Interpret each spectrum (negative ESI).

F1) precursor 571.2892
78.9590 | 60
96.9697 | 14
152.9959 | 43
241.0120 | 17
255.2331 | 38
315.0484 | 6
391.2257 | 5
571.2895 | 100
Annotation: lysophosphatidylinositol; LPI 16:0; C25H49O12P; [M-H]-.
Peak formulas, by exact mass: m/z 78.9590 O3P- | m/z 96.9697 H2O4P- | m/z 152.9959 C3H6O5P- | m/z 241.0120 C6H10O8P- | m/z 255.2331 C16H31O2- | m/z 315.0484 C9H16O10P- | m/z 391.2257 C19H36O6P- | m/z 571.2895 C25H48O12P- precursor

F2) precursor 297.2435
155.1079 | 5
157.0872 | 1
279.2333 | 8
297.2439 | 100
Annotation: Composition C18H33O3-; not identified further. Likely class: Fatty Acyls. (p = 1.00).
Peak formulas, by exact mass: m/z 155.1079 C9H15O2- | m/z 157.0872 C8H13O3- | m/z 279.2333 C18H31O2- loss of H2O | m/z 297.2439 C18H33O3- precursor

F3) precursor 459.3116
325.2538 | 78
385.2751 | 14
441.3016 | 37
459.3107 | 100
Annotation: Composition C28H43O5-; not identified further. (p = 0.99).
Peak formulas, by exact mass: m/z 325.2538 C23H33O- | m/z 385.2751 C25H37O3- loss of C3H6O2 | m/z 441.3016 C28H41O4- loss of H2O | m/z 459.3107 C28H43O5- precursor

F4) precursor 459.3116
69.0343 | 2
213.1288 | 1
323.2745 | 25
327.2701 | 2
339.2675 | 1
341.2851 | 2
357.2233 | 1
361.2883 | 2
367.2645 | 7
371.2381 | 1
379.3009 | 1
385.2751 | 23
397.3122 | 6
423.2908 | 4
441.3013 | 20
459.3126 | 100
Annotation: Composition C28H43O5-; not identified further. (p = 1.00).
Peak formulas, by exact mass: m/z 69.0343 C4H5O- | m/z 213.1288 C15H17O- | m/z 323.2745 C24H35- | m/z 327.2701 C23H35O- | m/z 341.2851 C24H37O- | m/z 357.2233 C26H29O- | m/z 367.2645 C25H35O2- loss of C3H8O3 | m/z 379.3009 C27H39O- loss of CH4O4 | m/z 385.2751 C25H37O3- loss of C3H6O2 | m/z 397.3122 C27H41O2- loss of CH2O3 | m/z 423.2908 C28H39O3- loss of 2 H2O | m/z 441.3013 C28H41O4- loss of H2O | m/z 459.3126 C28H43O5- precursor

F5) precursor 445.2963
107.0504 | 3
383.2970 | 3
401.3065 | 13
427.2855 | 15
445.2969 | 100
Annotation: Likely formula C27H42O5 ([M-H]-, ion C27H41O5-). (p = 0.99).
Peak formulas, by exact mass: m/z 107.0504 C7H7O- | m/z 401.3065 C26H41O3- loss of CO2 | m/z 427.2855 C27H39O4- loss of H2O | m/z 445.2969 C27H41O5- precursor

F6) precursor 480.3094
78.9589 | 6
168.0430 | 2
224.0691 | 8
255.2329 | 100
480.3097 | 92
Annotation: Composition C23H47NO7P-; not identified further. (p = 1.00).
Peak formulas, by exact mass: m/z 78.9589 O3P- | m/z 224.0691 C7H15NO5P- | m/z 255.2329 C16H31O2- | m/z 480.3097 C23H47NO7P- precursor

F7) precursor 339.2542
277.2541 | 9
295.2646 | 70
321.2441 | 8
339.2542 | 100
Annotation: Likely formula C20H36O4 ([M-H]-, ion C20H35O4-). (p = 0.99).
Peak formulas, by exact mass: m/z 277.2541 C19H33O- loss of CH2O3 | m/z 295.2646 C19H35O2- loss of CO2 | m/z 321.2441 C20H33O3- loss of H2O | m/z 339.2542 C20H35O4- precursor

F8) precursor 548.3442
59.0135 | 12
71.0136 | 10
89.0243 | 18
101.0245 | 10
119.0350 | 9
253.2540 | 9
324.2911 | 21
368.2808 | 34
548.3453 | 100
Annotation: Composition C27H50NO10-; not identified further. Likely class: Fatty Acyls. (p = 0.99).
Peak formulas, by exact mass: m/z 59.0135 C2H3O2- | m/z 71.0136 C3H3O2- | m/z 89.0243 C3H5O3- | m/z 101.0245 C4H5O3- | m/z 119.0350 C4H7O4- | m/z 253.2540 C17H33O- | m/z 324.2911 C20H38NO2- | m/z 368.2808 C21H38NO4- | m/z 548.3453 C27H50NO10- precursor

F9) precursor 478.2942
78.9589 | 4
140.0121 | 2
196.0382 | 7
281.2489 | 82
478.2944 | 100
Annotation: lysophosphatidylethanolamine; LPE 18:1; C23H46NO7P; [M-H]-. The chain is known only by its carbons and double bonds.
Peak formulas, by exact mass: m/z 78.9589 O3P- | m/z 196.0382 C5H11NO5P- | m/z 281.2489 C18H33O2- | m/z 478.2944 C23H45NO7P- precursor

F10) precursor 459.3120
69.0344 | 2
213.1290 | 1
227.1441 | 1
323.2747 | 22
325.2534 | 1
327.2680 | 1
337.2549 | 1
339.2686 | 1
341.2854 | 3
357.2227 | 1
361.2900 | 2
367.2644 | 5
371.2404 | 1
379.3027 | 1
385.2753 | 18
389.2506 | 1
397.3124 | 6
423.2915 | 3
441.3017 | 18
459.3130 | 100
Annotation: Composition C28H43O5-; not identified further. Likely class: Steroids and steroid derivatives. (p = 1.00).
Peak formulas, by exact mass: m/z 69.0344 C4H5O- | m/z 213.1290 C15H17O- | m/z 323.2747 C24H35- | m/z 339.2686 C24H35O- | m/z 341.2854 C24H37O- | m/z 361.2900 C27H37- loss of CH6O5 | m/z 367.2644 C25H35O2- loss of C3H8O3 | m/z 385.2753 C25H37O3- loss of C3H6O2 | m/z 397.3124 C27H41O2- loss of CH2O3 | m/z 423.2915 C28H39O3- loss of 2 H2O | m/z 441.3017 C28H41O4- loss of H2O | m/z 459.3130 C28H43O5- precursor

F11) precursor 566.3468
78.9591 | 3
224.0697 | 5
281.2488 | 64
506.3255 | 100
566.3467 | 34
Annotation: Lipid: LPC 18:1 (C26H52NO7P, [M+HCOO]-).
Peak formulas, by exact mass: m/z 224.0697 C7H15NO5P- | m/z 281.2488 C18H33O2- | m/z 506.3255 C25H49NO7P- loss of C2H4O2 | m/z 566.3467 C27H53NO9P- precursor

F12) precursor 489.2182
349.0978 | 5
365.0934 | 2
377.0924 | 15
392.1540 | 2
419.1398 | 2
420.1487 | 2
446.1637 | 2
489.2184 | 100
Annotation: Likely formula C32H30N2O3 ([M-H]-, ion C32H29N2O3-). Likely class: Prenol lipids. (p = 0.98).
Candidates for C32H30N2O3 [M-H]-, with the chance of each: Terrequinone A, C=CC(C)(C)c1[nH]c2ccccc2c1C1=C(O)C(CC=C(C)C)=C(c2c[nH]c3ccccc23)C(=O)C1=O (0.27) | C=CC(C)(C)c1[nH]c2ccccc2c1C1=C(CC=C(C)C)C(O)=C(c2c[nH]c3ccccc23)C(=O)C1=O (0.07) | C=CC(C)(C)n1cc(C2=C(O)C(=O)C(c3c[nH]c4ccccc34)=C(CC=C(C)C)C2=O)c2ccccc21 (in silico) (0.07) | none of these (0.59)
Peak formulas, by exact mass: m/z 349.0978 C23H13N2O2- | m/z 365.0934 C23H13N2O3- | m/z 377.0924 C24H13N2O3- | m/z 392.1540 C26H20N2O2-• | m/z 419.1398 C27H19N2O3- loss of C5H10 | m/z 420.1487 C27H20N2O3-• | m/z 446.1637 C29H22N2O3-• | m/z 489.2184 C32H29N2O3- precursor

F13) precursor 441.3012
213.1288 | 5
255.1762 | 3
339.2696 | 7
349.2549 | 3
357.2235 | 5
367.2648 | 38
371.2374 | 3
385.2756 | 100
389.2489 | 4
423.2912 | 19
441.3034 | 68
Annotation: Composition C28H41O4-; not identified further. (p = 1.00).
Peak formulas, by exact mass: m/z 213.1288 C15H17O- | m/z 339.2696 C24H35O- | m/z 357.2235 C26H29O- loss of C2H12O3 | m/z 367.2648 C25H35O2- loss of C3H6O2 | m/z 385.2756 C25H37O3- loss of C3H4O | m/z 423.2912 C28H39O3- loss of H2O | m/z 441.3034 C28H41O4- precursor

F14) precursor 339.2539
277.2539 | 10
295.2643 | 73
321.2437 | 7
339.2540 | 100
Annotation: Likely formula C20H36O4 ([M-H]-, ion C20H35O4-). (p = 0.99).
Peak formulas, by exact mass: m/z 277.2539 C19H33O- loss of CH2O3 | m/z 295.2643 C19H35O2- loss of CO2 | m/z 321.2437 C20H33O3- loss of H2O | m/z 339.2540 C20H35O4- precursor

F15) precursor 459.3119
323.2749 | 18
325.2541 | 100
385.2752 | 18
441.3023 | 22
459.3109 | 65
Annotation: Composition C28H43O5-; not identified further. (p = 0.99).
Peak formulas, by exact mass: m/z 323.2749 C24H35- | m/z 325.2541 C23H33O- | m/z 385.2752 C25H37O3- loss of C3H6O2 | m/z 441.3023 C28H41O4- loss of H2O | m/z 459.3109 C28H43O5- precursor

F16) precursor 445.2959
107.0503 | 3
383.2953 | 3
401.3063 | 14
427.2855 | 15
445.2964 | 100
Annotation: Likely formula C27H42O5 ([M-H]-, ion C27H41O5-). (p = 0.99).
Peak formulas, by exact mass: m/z 107.0503 C7H7O- | m/z 383.2953 C26H39O2- loss of CH2O3 | m/z 401.3063 C26H41O3- loss of CO2 | m/z 427.2855 C27H39O4- loss of H2O | m/z 445.2964 C27H41O5- precursor

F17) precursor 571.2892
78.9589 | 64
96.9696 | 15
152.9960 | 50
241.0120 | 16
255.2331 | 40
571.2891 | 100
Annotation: [M-H]- of LPI 16:0, C25H49O12P (rule-based lipid annotation).
Peak formulas, by exact mass: m/z 78.9589 O3P- | m/z 96.9696 H2O4P- | m/z 152.9960 C3H6O5P- | m/z 241.0120 C6H10O8P- | m/z 255.2331 C16H31O2- | m/z 571.2891 C25H48O12P- precursor

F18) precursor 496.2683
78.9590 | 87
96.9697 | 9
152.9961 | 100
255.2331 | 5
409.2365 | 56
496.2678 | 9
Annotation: Lipid LPS 16:0 (C22H44NO9P, [M-H]-), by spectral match.
Peak formulas, by exact mass: m/z 78.9590 O3P- | m/z 96.9697 H2O4P- | m/z 152.9961 C3H6O5P- | m/z 255.2331 C16H31O2- | m/z 409.2365 C19H38O7P- loss of C3H5NO2 | m/z 496.2678 C22H43NO9P- precursor

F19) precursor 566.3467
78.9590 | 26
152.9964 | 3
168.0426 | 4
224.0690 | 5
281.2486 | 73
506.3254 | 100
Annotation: LPC 18:1, C26H52NO7P, [M+HCOO]-; lysophosphatidylcholine by its class-specific fragments.
Peak formulas, by exact mass: m/z 78.9590 O3P- | m/z 224.0690 C7H15NO5P- | m/z 281.2486 C18H33O2- | m/z 506.3254 C25H49NO7P- loss of C2H4O2

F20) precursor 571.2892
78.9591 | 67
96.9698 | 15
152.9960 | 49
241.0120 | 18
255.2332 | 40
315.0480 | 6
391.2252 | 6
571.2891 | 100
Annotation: [M-H]- of LPI 16:0, C25H49O12P (rule-based lipid annotation).
Peak formulas, by exact mass: m/z 78.9591 O3P- | m/z 96.9698 H2O4P- | m/z 152.9960 C3H6O5P- | m/z 241.0120 C6H10O8P- | m/z 255.2332 C16H31O2- | m/z 315.0480 C9H16O10P- | m/z 391.2252 C19H36O6P- | m/z 571.2891 C25H48O12P- precursor

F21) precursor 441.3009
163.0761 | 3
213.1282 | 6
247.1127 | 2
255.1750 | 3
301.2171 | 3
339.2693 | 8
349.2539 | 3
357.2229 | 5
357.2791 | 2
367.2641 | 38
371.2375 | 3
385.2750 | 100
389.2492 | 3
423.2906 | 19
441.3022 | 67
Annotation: Composition C28H41O4-; not identified further. (p = 1.00).
Peak formulas, by exact mass: m/z 213.1282 C15H17O- | m/z 339.2693 C24H35O- | m/z 357.2229 C26H29O- loss of C2H12O3 | m/z 367.2641 C25H35O2- loss of C3H6O2 | m/z 385.2750 C25H37O3- loss of C3H4O | m/z 423.2906 C28H39O3- loss of H2O | m/z 441.3022 C28H41O4- precursor

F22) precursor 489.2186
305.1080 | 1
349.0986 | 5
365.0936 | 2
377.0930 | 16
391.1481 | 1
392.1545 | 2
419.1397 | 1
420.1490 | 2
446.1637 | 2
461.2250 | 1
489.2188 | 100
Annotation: Likely formula C32H30N2O3 ([M-H]-, ion C32H29N2O3-). Likely class: Prenol lipids. (p = 0.98).
Candidates for C32H30N2O3 [M-H]-, with the chance of each: Terrequinone A, C=CC(C)(C)c1[nH]c2ccccc2c1C1=C(O)C(CC=C(C)C)=C(c2c[nH]c3ccccc23)C(=O)C1=O (0.27) | C=CC(C)(C)c1[nH]c2ccccc2c1C1=C(CC=C(C)C)C(O)=C(c2c[nH]c3ccccc23)C(=O)C1=O (0.07) | C=CC(C)(C)n1cc(C2=C(O)C(=O)C(c3c[nH]c4ccccc34)=C(CC=C(C)C)C2=O)c2ccccc21 (in silico) (0.07) | none of these (0.59)
Peak formulas, by exact mass: m/z 305.1080 C22H13N2- | m/z 349.0986 C23H13N2O2- | m/z 365.0936 C23H13N2O3- | m/z 377.0930 C24H13N2O3- | m/z 419.1397 C27H19N2O3- loss of C5H10 | m/z 420.1490 C27H20N2O3-• | m/z 446.1637 C29H22N2O3-• | m/z 489.2188 C32H29N2O3- precursor

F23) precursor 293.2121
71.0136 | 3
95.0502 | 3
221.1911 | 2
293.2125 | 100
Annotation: Composition C18H29O3-; not identified further. (p = 1.00).
Peak formulas, by exact mass: m/z 71.0136 C3H3O2- | m/z 95.0502 C6H7O- | m/z 221.1911 C15H25O- loss of C3H4O2 | m/z 293.2125 C18H29O3- precursor

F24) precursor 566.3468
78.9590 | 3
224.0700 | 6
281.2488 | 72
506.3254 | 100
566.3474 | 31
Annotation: Level 3: LPC 18:1 | C26H52NO7P | [M+HCOO]-.
Peak formulas, by exact mass: m/z 224.0700 C7H15NO5P- | m/z 281.2488 C18H33O2- | m/z 506.3254 C25H49NO7P- loss of C2H4O2 | m/z 566.3474 C27H53NO9P- precursor

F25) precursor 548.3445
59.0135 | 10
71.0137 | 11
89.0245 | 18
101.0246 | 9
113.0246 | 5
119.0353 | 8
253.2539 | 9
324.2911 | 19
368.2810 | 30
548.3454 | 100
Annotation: Likely formula C27H51NO10 ([M-H]-, ion C27H50NO10-). Likely class: Fatty Acyls. (p = 0.96).
Peak formulas, by exact mass: m/z 59.0135 C2H3O2- | m/z 71.0137 C3H3O2- | m/z 89.0245 C3H5O3- | m/z 101.0246 C4H5O3- | m/z 113.0246 C5H5O3- | m/z 119.0353 C4H7O4- | m/z 253.2539 C17H33O- | m/z 324.2911 C20H38NO2- | m/z 368.2810 C21H38NO4- | m/z 548.3454 C27H50NO10- precursor
